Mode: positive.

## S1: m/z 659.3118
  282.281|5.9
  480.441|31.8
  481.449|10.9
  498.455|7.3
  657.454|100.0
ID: Unknown. It comes off at 9.0 min.

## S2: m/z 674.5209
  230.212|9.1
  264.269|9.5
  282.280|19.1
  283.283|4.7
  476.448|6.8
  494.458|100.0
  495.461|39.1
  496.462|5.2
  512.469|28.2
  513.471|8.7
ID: C37H72NO9+; most likely C37H71NO9 as [M+H]+. No structure assigned. Estimated probability 0.98. It comes off at 9.3 min.
Assigned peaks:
  230.212 C13H28NO2+
  264.269 C18H34N+
  282.280 C18H36NO+
  476.448 C31H58NO2+
  494.458 C31H60NO3+
  512.469 C31H62NO4+

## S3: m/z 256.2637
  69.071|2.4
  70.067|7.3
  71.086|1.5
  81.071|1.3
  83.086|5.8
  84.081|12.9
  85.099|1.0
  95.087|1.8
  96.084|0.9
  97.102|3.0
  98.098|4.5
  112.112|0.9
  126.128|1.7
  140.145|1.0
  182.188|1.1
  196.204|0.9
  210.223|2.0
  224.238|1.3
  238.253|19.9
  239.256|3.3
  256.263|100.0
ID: C16H34NO+; most likely C16H33NO as [M+H]+. No structure assigned. Estimated probability 0.97. It comes off at 9.2 min.
Assigned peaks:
  69.071 C5H9+
  71.086 C5H11+
  83.086 C6H11+
  84.081 C5H10N+
  97.102 C7H13+
  112.112 C7H14N+
  126.128 C8H16N+
  210.223 C14H28N+
  224.238 C15H30N+
  238.253 C16H32N+
  256.263 precursor

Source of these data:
Source given for the study: food metagenome
Acquired on: maXis
Study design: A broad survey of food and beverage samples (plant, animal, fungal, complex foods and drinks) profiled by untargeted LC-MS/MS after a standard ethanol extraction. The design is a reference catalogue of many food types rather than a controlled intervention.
Extract: ethanol-water (19:1)
Food category: food_source_plant
Setting: solid material, frozen
Material: Lentils_dry_cooked_NS_as_to_fat_added_in_cooking
Method: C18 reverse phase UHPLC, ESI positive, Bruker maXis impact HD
Title: GFOP - Food - Beverage - Data set 1
Keywords: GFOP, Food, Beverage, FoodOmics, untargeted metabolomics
